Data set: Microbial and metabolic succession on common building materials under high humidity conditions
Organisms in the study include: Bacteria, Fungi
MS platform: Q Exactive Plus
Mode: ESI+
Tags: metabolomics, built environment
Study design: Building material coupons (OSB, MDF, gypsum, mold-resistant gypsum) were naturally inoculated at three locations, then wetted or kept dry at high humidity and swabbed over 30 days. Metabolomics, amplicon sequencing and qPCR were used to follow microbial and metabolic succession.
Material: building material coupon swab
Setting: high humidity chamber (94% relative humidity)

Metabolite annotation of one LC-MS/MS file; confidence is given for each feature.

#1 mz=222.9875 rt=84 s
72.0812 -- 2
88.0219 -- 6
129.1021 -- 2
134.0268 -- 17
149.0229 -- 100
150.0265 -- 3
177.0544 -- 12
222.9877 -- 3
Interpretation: Not annotated.

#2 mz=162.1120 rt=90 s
60.0814 -- 11 = C3H10N+ (loss of C4H6O3)
84.9601 -- 1
85.0287 -- 3 = C4H5O2+ (loss of C3H11NO)
98.0602 -- 4 = C5H8NO+ (loss of C2H8O2)
102.0915 -- 4 = C5H12NO+ (loss of C2H4O2)
103.0392 -- 13 = C4H7O3+ (loss of C3H9N)
116.0708 -- 2 = C5H10NO2+ (loss of C2H6O)
144.0652 -- 2
162.1121 -- 100 = precursor
Interpretation: Composition C7H16NO3+; not identified further.

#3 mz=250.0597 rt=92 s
60.0814 -- 9 = C3H10N+ (loss of C4H8KO4P)
71.0133 -- 4
85.0289 -- 18
86.0322 -- 9
86.0968 -- 100 = C5H12N+ (loss of C2H6KO4P)
104.1070 -- 3
107.0494 -- 7 = C7H7O+ (loss of H11KNO3P)
114.1276 -- 3
118.0861 -- 33
119.0489 -- 12
130.0500 -- 9
132.1017 -- 19
134.0600 -- 3
135.0437 -- 3
136.0754 -- 41
147.0440 -- 7
149.0233 -- 8
161.0948 -- 6
162.0550 -- 7
190.9869 -- 25 = C4H9KO4P+ (loss of C3H9N)
223.0663 -- 3
250.0607 -- 20 = precursor
Interpretation: Composition C7H18KNO4P+; not identified further. Another ion of the same compound would help confirm this.

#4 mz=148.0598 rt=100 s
84.0448 -- 100 = C4H6NO+ (loss of CH2O2 + H2O)
85.0288 -- 1 = C4H5O2+ (loss of CH5NO2)
85.0480 -- 6
102.0551 -- 25 = C4H8NO2+ (loss of CH2O2)
130.0496 -- 37 = C5H8NO3+ (loss of H2O)
131.0533 -- 6
148.0598 -- 8 = precursor
Interpretation: Level 2: glutamic acid | C5H9NO4 | [M+H]+ | NC(CCC(=O)O)C(=O)O

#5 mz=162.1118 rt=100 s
57.0704 -- 1 = C4H9+ (loss of C3H7NO3)
60.0814 -- 9 = C3H10N+ (loss of C4H6O3)
69.0339 -- 1 = C4H5O+ (loss of C3H11NO2)
70.0654 -- 1 = C4H8N+ (loss of C3H8O3)
85.0288 -- 5 = C4H5O2+ (loss of C3H11NO)
89.0600 -- 1 = C4H9O2+ (loss of C3H7NO)
98.0602 -- 10 = C5H8NO+ (loss of C2H8O2)
102.0549 -- 2 = C4H8NO2+ (loss of C3H8O)
102.0913 -- 3 = C5H12NO+ (loss of C2H4O2)
103.0391 -- 13 = C4H7O3+ (loss of C3H9N)
105.0334 -- 1
116.0706 -- 4 = C5H10NO2+ (loss of C2H6O)
126.0548 -- 1
131.0489 -- 1
144.0652 -- 6
162.1119 -- 100 = precursor
Interpretation: Composition C7H16NO3+; not identified further.

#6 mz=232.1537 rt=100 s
60.0815 -- 10 = C3H10N+ (loss of C8H12O4)
72.0813 -- 5
74.0606 -- 3
85.0288 -- 100 = C4H5O2+ (loss of C7H17NO2)
86.0320 -- 3
86.0968 -- 3
88.0761 -- 1
104.1071 -- 2
129.0280 -- 2
144.1016 -- 2 = C7H14NO2+ (loss of C4H8O2)
152.0705 -- 2
173.0806 -- 16 = C8H13O4+ (loss of C3H9N)
232.1537 -- 35 = precursor
Interpretation: CAR 4:0, C11H21NO4, [M+H]+ (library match).

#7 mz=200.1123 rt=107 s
57.0342 -- 4 = C3H5O+ (loss of C3H13NO5)
61.0290 -- 5 = C2H5O2+ (loss of C4H13NO4)
69.0340 -- 100 = C4H5O+ (loss of C2H13NO5)
69.0704 -- 4 = C5H9+ (loss of CH9NO6)
70.0373 -- 2
71.0497 -- 3
73.0289 -- 2
81.0339 -- 5 = C5H5O+ (loss of CH13NO5)
83.0495 -- 20 = C5H7O+ (loss of CH11NO5)
85.0287 -- 13 = C4H5O2+ (loss of C2H13NO4)
87.0444 -- 9 = C4H7O2+ (loss of C2H11NO4)
99.0442 -- 16 = C5H7O2+ (loss of CH11NO4)
103.0391 -- 2
104.1071 -- 5
111.0440 -- 19 = C6H7O2+ (loss of H11NO4)
111.1168 -- 2
117.0545 -- 2
129.0543 -- 24 = C6H9O3+ (loss of H9NO3)
147.0647 -- 45 = C6H11O4+ (loss of 2 H2O + NH3)
165.0753 -- 19 = C6H13O5+ (loss of H2O + NH3)
183.0858 -- 7 = C6H15O6+ (loss of NH3)
184.0632 -- 36
Interpretation: Composition C6H18NO6+; not identified further. Likely class: Organooxygen compounds.

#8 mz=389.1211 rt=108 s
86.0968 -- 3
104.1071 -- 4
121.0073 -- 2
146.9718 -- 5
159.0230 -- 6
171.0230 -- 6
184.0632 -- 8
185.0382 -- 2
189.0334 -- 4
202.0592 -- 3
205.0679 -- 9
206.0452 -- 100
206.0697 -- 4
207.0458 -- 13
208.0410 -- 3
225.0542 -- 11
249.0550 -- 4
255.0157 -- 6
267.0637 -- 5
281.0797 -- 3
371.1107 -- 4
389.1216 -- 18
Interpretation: Unassigned.

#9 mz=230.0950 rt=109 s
60.0814 -- 32 = C3H10N+ (loss of C6H6N2O2S)
69.0339 -- 3
70.0657 -- 4 = C4H8N+ (loss of C5H8N2O2S)
72.0813 -- 5 = C4H10N+ (loss of C5H6N2O2S)
85.0288 -- 12 = C4H5O2+ (loss of C5H11N3S)
86.0063 -- 1
86.0969 -- 5 = C5H12N+ (loss of C4H4N2O2S)
100.0218 -- 2
104.1071 -- 7 = C5H14NO+ (loss of C4H2N2OS)
116.0706 -- 2
127.0323 -- 100 = C5H7N2S+ (loss of C4H9NO2)
128.0353 -- 3
171.0218 -- 2
171.0644 -- 2
184.0634 -- 34
185.0665 -- 3
186.1055 -- 61 = C8H16N3S+ (loss of CO2)
187.1085 -- 3
209.0596 -- 3
230.0955 -- 13 = precursor
Interpretation: Composition C9H16N3O2S+; not identified further.

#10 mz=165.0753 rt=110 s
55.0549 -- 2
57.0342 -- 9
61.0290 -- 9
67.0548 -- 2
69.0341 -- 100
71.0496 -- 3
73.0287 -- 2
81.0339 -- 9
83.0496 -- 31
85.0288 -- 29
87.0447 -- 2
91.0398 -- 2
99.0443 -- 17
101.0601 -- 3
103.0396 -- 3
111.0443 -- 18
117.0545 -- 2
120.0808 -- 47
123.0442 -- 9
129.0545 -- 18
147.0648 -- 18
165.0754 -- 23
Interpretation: Unassigned.

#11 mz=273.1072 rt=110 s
72.0449 -- 2
74.0242 -- 5 = C2H4NO2+ (loss of C9H13NO4)
86.0604 -- 8 = C4H8NO+ (loss of C7H9NO5)
100.0759 -- 1
110.0601 -- 1
111.0441 -- 100 = C6H7O2+ (loss of C5H10N2O4)
112.0476 -- 4
118.0497 -- 4 = C4H8NO3+ (loss of C7H9NO3)
128.0704 -- 80 = C6H10NO2+ (loss of C5H7NO4)
129.0545 -- 9 = C6H9O3+ (loss of C5H8N2O3)
129.0740 -- 3
145.0604 -- 3
146.0444 -- 6 = C5H8NO4+ (loss of C6H9NO2)
184.0634 -- 3
210.0760 -- 1
226.0818 -- 1
237.0867 -- 5 = C11H13N2O4+ (loss of 2 H2O)
255.0969 -- 15 = C11H15N2O5+ (loss of H2O)
Interpretation: Likely formula C11H16N2O6 ([M+H]+, ion C11H17N2O6+).

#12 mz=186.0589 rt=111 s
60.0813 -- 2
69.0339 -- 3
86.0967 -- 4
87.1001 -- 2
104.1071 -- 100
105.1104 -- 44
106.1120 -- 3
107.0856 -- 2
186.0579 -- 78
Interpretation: No annotation.
